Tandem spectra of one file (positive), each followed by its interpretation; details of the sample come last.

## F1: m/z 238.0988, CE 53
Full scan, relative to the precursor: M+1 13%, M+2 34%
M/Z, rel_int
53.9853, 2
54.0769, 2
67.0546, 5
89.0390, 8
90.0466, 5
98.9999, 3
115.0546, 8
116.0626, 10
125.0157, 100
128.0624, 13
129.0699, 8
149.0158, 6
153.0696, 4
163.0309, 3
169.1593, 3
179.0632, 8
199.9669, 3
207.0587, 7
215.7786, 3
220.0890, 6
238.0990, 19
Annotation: Composition C13H17ClNO+; not identified further. Likely class: Benzene and substituted derivatives. RT 0.0 min.
Peaks:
  m/z 238.0990 precursor
  m/z 220.0890 C13H15ClN+ (H2O lost)
  m/z 207.0587 C12H12ClO+ (CH5N lost)
  m/z 179.0632 C11H12Cl+ (C2H5NO lost)
  m/z 149.0158 C9H6Cl+ (C4H11NO lost)
  m/z 129.0699 C10H9+
  m/z 128.0624 C10H8+•
  m/z 125.0157 C7H6Cl+
  m/z 115.0546 C9H7+
  m/z 89.0390 C7H5+
  m/z 67.0546 C5H7+

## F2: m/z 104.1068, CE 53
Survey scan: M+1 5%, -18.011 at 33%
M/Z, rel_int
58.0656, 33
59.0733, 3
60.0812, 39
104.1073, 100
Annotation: C5H14NO, seen as [M]+; assigned to Choline, C[N+](C)(C)CCO. Likely class: Organonitrogen compounds. RT 0.0 min.
Candidates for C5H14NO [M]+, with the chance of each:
  Choline, C[N+](C)(C)CCO: 92%
  something else: 8%
Peaks:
  m/z 104.1073 precursor
  m/z 60.0812 C3H10N+ protonated trimethylamine
  m/z 58.0656 C3H8N+ dimethyliminium

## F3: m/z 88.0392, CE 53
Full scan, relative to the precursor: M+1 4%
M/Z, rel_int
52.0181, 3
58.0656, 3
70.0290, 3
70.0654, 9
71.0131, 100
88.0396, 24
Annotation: Composition C3H6NO2+; not identified further. RT 0.1 min.
Peaks:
  m/z 88.0396 precursor
  m/z 71.0131 C3H3O2+ (NH3 lost)

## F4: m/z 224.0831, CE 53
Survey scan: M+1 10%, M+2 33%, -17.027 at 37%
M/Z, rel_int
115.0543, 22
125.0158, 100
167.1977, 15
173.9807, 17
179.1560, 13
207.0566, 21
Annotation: Composition C12H15ClNO+; not identified further. Likely class: Benzene and substituted derivatives. RT 0.2 min.
Peaks:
  m/z 125.0158 C7H6Cl+ (C5H9NO lost)
  m/z 115.0543 C9H7+

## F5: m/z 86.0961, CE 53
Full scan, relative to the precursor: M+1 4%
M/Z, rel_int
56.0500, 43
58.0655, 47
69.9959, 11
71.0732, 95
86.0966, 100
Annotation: Composition C5H12N+; not identified further. Likely class: Organonitrogen compounds. RT 0.2 min.
Peaks:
  m/z 86.0966 precursor
  m/z 58.0655 C3H8N+ (C2H4 lost)
  m/z 56.0500 C3H6N+ (C2H6 lost)

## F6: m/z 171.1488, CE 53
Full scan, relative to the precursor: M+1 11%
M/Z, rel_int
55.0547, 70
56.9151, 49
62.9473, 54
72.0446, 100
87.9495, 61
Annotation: Composition C9H19N2O+; not identified further. RT 0.3 min.
Candidates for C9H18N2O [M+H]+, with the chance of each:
  3-Cyclohexyl-1,1-dimethylurea, CN(C)C(=O)NC1CCCCC1: 22%
  something else: 78%
Peaks:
  m/z 72.0446 C3H6NO+ (C6H13N lost)
  m/z 55.0547 C4H7+

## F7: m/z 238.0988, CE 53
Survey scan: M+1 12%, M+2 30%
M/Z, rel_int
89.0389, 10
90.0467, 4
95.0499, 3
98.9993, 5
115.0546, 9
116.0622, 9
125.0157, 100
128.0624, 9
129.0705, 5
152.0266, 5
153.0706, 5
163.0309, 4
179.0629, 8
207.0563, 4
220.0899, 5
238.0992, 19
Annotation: Level 3: C13H16ClNO | [M+H]+ | Ketamine or isomer | c1cccc(C2(NC)CCCCC2=O)c1Cl. Class: Benzenoids > Benzene and substituted derivatives. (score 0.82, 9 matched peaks). RT 0.4 min.
Peaks:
  m/z 238.0992 precursor
  m/z 163.0309 C10H8Cl+ (C3H9NO lost)
  m/z 152.0266 C8H7ClN+ (C5H10O lost)
  m/z 129.0705 C10H9+
  m/z 125.0157 C7H6Cl+
  m/z 115.0546 C9H7+
  m/z 98.9993 C5H4Cl+
  m/z 89.0389 C7H5+

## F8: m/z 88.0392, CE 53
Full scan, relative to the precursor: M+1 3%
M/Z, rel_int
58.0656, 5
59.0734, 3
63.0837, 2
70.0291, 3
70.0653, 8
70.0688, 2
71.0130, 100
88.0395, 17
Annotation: Composition C3H6NO2+; not identified further. RT 0.5 min.
Peaks:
  m/z 88.0395 precursor
  m/z 71.0130 C3H3O2+ (NH3 lost)

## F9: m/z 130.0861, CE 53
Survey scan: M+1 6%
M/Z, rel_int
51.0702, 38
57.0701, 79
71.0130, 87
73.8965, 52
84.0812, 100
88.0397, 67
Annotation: C6H12NO2+; most likely C6H11NO2 as [M+H]+. No structure assigned. Likely class: Carboxylic acids and derivatives. RT 0.5 min.
Candidates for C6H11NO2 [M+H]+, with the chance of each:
  Pipecolic acid, O=C(O)C1CCCCN1: 16%
  2-iminohexanoic acid, CCCCC(=N)C(=O)O: 4%
  something else: 80%
Peaks:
  m/z 88.0397 C3H6NO2+ (C3H6 lost)
  m/z 84.0812 C5H10N+ (CH2O2 lost)
  m/z 71.0130 C3H3O2+ (C3H9N lost)
  m/z 57.0701 C4H9+ (C2H3NO2 lost)

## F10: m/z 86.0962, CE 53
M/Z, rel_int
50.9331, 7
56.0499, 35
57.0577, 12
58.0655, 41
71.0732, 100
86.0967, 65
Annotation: Composition C5H12N+; not identified further. Likely class: Organonitrogen compounds. RT 0.5 min.
Peaks:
  m/z 86.0967 precursor
  m/z 58.0655 C3H8N+ (C2H4 lost)
  m/z 56.0499 C3H6N+ (C2H6 lost)

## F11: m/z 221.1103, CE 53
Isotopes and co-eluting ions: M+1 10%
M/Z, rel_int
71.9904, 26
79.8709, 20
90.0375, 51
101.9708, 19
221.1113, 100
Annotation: C12H16N2S, seen as [M+H]+; assigned to Xylazine, Cc1cccc(C)c1NC1=NCCCS1. Likely class: Benzene and substituted derivatives. RT 0.6 min.
Candidates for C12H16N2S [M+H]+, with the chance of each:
  Xylazine, Cc1cccc(C)c1NC1=NCCCS1: 94%
  something else: 6%
Peaks:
  m/z 221.1113 precursor
  m/z 90.0375 C3H8NS+
  m/z 71.9904 C2H2NS+

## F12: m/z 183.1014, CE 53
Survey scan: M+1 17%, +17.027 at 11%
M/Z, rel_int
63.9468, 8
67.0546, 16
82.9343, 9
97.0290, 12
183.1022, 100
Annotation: Composition C10H15O3+; not identified further. RT 0.7 min.
Candidates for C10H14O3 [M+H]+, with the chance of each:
  (1,2-dimethylcyclopropyl) 2,3-dihydrofuran-4-carboxylate, CC1CC1(C)OC(=O)C1=COCC1: 24%
  something else: 76%
Peaks:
  m/z 183.1022 precursor
  m/z 97.0290 C5H5O2+ (C5H10O lost)
  m/z 67.0546 C5H7+

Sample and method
Organism: Rattus norvegicus
Mass spectrometer: Thermo Q Exactive Orbitrap
Health: control (group housed)
Treatment: vehicle (saline)
Time: 3 weeks treatment
Material: serum
This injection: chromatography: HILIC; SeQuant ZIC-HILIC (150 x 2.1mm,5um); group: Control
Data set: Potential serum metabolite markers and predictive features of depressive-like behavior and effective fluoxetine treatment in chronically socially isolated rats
